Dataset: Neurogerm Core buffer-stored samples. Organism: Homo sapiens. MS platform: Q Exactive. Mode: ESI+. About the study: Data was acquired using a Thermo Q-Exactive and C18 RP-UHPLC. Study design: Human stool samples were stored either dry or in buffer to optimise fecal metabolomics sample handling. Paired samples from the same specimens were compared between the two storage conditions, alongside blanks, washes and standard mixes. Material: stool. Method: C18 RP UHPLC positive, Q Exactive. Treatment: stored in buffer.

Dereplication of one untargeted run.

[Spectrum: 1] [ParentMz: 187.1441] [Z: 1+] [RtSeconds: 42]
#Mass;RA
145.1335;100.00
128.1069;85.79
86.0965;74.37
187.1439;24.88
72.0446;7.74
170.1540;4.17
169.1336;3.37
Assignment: Losses: C2H2O (ketene) to 145.1335. [M+H]+ of N-(5-acetamidopentyl)acetamide (C9H18N2O2); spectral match. CC(=O)NCCCCCNC(C)=O Isomers are not excluded. Class: Organic acids and derivatives / Carboxylic acids and derivatives.

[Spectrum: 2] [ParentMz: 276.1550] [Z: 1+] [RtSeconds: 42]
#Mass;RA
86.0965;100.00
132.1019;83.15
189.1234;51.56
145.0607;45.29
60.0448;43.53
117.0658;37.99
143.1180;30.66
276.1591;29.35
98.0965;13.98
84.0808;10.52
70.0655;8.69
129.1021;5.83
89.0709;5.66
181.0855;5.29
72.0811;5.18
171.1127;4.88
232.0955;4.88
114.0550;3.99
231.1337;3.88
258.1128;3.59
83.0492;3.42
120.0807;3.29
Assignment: Main product ions: 189.1234 C8H17N2O3+, 145.0607 C5H9N2O3+, 132.1019 C6H14NO2+, 117.0658 C4H9N2O2+, 86.0965 C5H12N+, 60.0448 C2H6NO+. Likely formula C11H21N3O5 ([M+H]+, ion C11H22N3O5+). Likely class: Carboxylic acids and derivatives.
Structure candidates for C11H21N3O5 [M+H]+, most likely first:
- Ser-Gly-Leu, CC(C)CC(NC(=O)CNC(=O)C(N)CO)C(=O)O 45%
- Ser-Gly-Ile, CCC(C)C(NC(=O)CNC(=O)C(N)CO)C(=O)O 5%
- other 50%

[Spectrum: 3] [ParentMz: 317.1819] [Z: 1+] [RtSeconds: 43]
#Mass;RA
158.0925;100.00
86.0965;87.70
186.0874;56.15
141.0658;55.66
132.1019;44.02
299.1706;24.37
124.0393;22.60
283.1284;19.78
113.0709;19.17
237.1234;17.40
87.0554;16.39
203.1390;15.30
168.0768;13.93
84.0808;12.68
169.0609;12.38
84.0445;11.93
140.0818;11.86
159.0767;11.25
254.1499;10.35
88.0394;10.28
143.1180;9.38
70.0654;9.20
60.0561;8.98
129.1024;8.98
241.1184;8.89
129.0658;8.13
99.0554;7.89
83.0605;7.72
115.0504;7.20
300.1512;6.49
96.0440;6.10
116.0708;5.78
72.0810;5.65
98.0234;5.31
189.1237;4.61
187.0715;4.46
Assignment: Likely formula C13H24N4O5 ([M+H]+, ion C13H25N4O5+). Likely class: Polypeptides.
Structure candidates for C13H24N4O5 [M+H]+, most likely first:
- Asn-Ala-Ile, CCC(C)C(NC(=O)C(C)NC(=O)C(N)CC(N)=O)C(=O)O 11%
- Asn-Ala-Leu, CC(C)CC(NC(=O)C(C)NC(=O)C(N)CC(N)=O)C(=O)O 11%
- other 78%

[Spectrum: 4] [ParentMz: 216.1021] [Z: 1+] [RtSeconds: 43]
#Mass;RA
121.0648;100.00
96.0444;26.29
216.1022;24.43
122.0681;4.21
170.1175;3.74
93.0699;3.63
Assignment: Fragments: 121.0648 C8H9O+, 96.0444 C5H6NO+. Likely formula C13H13NO2 ([M+H]+, ion C13H14NO2+).

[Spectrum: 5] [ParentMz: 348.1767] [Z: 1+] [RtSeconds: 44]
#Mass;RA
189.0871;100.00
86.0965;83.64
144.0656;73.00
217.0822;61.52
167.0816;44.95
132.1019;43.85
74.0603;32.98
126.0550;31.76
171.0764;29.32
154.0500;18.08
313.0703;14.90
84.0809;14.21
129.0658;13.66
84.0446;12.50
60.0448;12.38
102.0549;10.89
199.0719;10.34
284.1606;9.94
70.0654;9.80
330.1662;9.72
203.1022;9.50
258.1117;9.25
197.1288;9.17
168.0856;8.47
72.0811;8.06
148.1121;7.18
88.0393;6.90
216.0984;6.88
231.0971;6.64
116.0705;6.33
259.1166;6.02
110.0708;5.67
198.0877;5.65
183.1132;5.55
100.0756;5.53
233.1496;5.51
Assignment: Fragments: 189.0871 C7H13N2O4+, 144.0656 C6H10NO3+, 86.0965 C5H12N+. Likely formula C14H25N3O7 ([M+H]+, ion C14H26N3O7+).
Structure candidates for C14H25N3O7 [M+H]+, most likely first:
- Asp-Thr-Leu, CC(C)CC(NC(=O)C(NC(=O)C(N)CC(=O)O)C(C)O)C(=O)O 10%
- Asp-Thr-Ile, CCC(C)C(NC(=O)C(NC(=O)C(N)CC(=O)O)C(C)O)C(=O)O 8%
- other 82%

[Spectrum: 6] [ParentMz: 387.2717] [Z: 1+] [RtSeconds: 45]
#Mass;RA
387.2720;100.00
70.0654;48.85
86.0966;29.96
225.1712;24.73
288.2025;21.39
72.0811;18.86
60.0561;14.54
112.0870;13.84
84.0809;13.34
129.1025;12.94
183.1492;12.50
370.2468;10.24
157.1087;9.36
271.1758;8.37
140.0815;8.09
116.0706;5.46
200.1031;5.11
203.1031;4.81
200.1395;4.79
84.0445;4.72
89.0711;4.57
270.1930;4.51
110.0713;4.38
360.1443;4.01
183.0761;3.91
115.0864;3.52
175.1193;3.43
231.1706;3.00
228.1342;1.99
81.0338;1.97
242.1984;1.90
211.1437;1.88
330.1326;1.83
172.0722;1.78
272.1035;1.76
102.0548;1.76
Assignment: Fragments: 288.2025 C12H26N5O3+, 225.1712 C11H21N4O+, 112.0870 C5H10N3+, 86.0966 C5H12N+, 72.0811 C4H10N+, 70.0654 C4H8N+. Likely formula C17H34N6O4 ([M+H]+, ion C17H35N6O4+).

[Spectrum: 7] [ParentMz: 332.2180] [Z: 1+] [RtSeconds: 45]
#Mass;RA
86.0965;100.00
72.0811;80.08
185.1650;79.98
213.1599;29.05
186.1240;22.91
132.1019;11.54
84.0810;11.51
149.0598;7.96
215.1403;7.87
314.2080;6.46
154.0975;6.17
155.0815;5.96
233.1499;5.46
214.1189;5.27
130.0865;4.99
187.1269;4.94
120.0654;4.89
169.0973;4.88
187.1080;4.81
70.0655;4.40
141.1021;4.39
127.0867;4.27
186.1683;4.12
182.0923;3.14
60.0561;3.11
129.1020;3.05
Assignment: Fragment formulas: 213.1599 C11H21N2O2+, 186.1240 C8H16N3O2+, 185.1650 C10H21N2O+, 132.1019 C6H14NO2+, 86.0965 C5H12N+, 72.0811 C4H10N+. Likely formula C15H29N3O5 ([M+H]+, ion C15H30N3O5+).
Structure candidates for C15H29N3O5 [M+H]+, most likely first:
- Leu-Val-Thr, CC(C)CC(N)C(=O)NC(C(=O)NC(C(=O)O)C(C)O)C(C)C 9%
- Ile-Val-Thr, CCC(C)C(N)C(=O)NC(C(=O)NC(C(=O)O)C(C)O)C(C)C 3%
- other 88%

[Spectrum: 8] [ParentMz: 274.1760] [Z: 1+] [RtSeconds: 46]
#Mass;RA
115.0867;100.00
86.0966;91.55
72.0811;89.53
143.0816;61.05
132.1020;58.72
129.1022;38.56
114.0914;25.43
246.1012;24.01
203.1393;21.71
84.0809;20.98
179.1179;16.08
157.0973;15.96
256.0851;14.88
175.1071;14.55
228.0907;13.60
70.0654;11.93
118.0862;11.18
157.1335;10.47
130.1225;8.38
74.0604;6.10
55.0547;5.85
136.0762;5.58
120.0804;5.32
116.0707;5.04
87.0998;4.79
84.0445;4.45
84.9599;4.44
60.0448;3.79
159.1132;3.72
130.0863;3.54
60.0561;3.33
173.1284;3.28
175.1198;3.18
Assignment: Assigned ions: 115.0867 C5H11N2O+, 86.0966 C5H12N+. Likely formula C12H23N3O4 ([M+H]+, ion C12H24N3O4+).

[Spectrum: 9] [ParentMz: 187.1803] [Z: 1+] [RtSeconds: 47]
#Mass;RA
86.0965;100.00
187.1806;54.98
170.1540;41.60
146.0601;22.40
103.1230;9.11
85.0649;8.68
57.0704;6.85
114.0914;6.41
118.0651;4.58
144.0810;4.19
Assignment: Peaks explained: 170.1540 C10H20NO+, 103.1230 C5H15N2+, 86.0965 C5H12N+, 85.0649 C5H9O+. Likely formula C10H22N2O ([M+H]+, ion C10H23N2O+). Likely class: Carboximidic acids and derivatives.
Structure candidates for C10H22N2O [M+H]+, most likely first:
- C5:0 Cadaverine, CCCCC(=O)NCCCCCN (in silico) 8%
- N-(5-aminopentyl)-3-methylbutanamide, CC(C)CC(=O)NCCCCCN (in silico) 4%
- other 88%

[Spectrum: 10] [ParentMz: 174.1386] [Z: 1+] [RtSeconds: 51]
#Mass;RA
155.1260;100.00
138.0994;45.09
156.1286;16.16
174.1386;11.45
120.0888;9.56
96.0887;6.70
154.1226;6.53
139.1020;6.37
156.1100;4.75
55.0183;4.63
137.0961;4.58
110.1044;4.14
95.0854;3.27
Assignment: Not annotated.

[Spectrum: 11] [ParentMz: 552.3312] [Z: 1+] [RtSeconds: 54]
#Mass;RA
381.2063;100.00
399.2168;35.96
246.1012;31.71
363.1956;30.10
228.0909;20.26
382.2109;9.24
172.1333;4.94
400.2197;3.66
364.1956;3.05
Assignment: Unknown.

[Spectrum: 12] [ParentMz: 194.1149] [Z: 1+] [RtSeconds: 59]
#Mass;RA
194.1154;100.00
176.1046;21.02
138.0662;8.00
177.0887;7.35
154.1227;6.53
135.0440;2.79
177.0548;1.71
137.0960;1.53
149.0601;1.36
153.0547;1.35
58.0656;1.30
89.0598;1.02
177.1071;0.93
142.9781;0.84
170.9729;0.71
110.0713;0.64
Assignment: Fragment formulas: 177.0887 C9H14NaO2+, 176.1046 C9H15NNaO+, 154.1227 C9H16NO+. [M+Na]+ of C9H17NO2: gabapentin, NCC1(CC(=O)O)CCCCC1. Likely class: Carboxylic acids and derivatives.
Structure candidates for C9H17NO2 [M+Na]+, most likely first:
- gabapentin, NCC1(CC(=O)O)CCCCC1 92%
- other 8%

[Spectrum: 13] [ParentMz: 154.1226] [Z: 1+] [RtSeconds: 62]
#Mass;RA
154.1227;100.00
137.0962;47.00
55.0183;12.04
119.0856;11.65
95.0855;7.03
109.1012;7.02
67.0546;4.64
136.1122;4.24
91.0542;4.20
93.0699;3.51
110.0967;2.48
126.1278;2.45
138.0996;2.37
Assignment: Assigned ions: 137.0962 C9H13O+, 119.0856 C9H11+, 55.0183 C3H3O+. The ion is C9H16NO+.

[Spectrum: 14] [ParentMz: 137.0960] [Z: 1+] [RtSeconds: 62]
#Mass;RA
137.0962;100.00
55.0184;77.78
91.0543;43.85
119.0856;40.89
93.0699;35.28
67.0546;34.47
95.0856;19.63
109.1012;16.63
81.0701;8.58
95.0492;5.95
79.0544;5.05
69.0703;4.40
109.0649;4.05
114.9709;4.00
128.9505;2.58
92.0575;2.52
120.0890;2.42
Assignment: Fragment formulas: 119.0856 C9H11+, 93.0699 C7H9+, 91.0543 C7H7+, 55.0184 C3H3O+. The ion is C9H13O+. May be an in-source fragment of 13.

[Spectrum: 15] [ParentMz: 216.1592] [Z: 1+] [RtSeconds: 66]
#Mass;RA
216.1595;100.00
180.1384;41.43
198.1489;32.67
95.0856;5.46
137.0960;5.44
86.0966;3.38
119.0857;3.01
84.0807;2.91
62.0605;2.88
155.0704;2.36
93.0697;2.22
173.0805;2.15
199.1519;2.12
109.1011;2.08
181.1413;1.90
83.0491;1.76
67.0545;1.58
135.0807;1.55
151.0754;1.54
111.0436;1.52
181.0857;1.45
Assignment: Fragment formulas: 198.1489 C11H20NO2+, 180.1384 C11H18NO+, 137.0960 C9H13O+, 119.0857 C9H11+, 95.0856 C7H11+, 86.0966 C5H12N+. Likely formula C11H21NO3 ([M+H]+, ion C11H22NO3+).

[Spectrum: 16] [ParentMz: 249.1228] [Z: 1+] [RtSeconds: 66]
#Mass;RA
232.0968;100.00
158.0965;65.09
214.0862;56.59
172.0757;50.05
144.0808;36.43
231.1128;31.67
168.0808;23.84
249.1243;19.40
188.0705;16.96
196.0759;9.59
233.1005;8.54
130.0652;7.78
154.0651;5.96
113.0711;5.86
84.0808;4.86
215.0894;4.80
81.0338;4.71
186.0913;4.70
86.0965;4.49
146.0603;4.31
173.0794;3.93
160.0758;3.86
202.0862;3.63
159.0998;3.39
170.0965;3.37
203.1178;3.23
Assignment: Fragments: 232.0968 C13H14NO3+, 214.0862 C13H12NO2+, 158.0965 C11H12N+. Likely formula C13H16N2O3 ([M+H]+, ion C13H17N2O3+).
Structure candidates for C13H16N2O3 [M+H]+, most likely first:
- 2-amino-3-[2-(2-hydroxyethyl)-1H-indol-3-yl]propanoic acid, NC(Cc1c(CCO)[nH]c2ccccc12)C(=O)O 19%
- NC(CC12OCCC1Nc1ccccc12)C(=O)O 3%
- NC(CC12CCOC1Nc1ccccc12)C(=O)O 3%
- other 75%

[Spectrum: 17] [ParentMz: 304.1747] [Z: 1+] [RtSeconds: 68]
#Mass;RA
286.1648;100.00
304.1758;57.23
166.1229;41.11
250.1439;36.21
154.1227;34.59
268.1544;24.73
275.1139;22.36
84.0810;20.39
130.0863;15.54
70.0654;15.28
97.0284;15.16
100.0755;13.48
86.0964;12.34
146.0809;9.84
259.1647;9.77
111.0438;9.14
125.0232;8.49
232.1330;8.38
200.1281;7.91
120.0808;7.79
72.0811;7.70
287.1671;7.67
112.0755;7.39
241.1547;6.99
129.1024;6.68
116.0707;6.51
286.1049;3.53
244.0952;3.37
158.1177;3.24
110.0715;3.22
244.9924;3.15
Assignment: Fragment formulas: 286.1648 C14H24NO5+, 268.1544 C14H22NO4+, 250.1439 C14H20NO3+, 166.1229 C10H16NO+, 154.1227 C9H16NO+, 84.0810 C5H10N+. Likely formula C14H25NO6 ([M+H]+, ion C14H26NO6+).
Structure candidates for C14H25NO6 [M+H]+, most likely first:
- CC(C)CC1CC(=O)N(CC2(O)OCC(O)C(O)C2O)C1 36%
- CC(C)CC1CCN(CC2(O)OCC(O)C(O)C2O)C1=O 6%
- CCCCC1CCN(CC2(O)OCC(O)C(O)C2O)C1=O 5%
- CC(C)CC1CC(=O)N(CC2(O)OC(CO)C(O)C2O)C1 (in silico) 5%
- other 48%

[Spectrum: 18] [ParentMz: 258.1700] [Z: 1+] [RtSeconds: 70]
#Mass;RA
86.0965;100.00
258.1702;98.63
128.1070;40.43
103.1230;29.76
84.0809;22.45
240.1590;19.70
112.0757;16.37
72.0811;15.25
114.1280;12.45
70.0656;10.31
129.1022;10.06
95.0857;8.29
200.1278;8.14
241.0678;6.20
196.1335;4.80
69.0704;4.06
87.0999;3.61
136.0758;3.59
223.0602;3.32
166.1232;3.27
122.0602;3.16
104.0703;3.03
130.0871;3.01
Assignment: Assigned ions: 240.1590 C13H22NO3+, 128.1070 C7H14NO+, 86.0965 C5H12N+, 84.0809 C5H10N+. Ion formula probably C13H24NO4+.
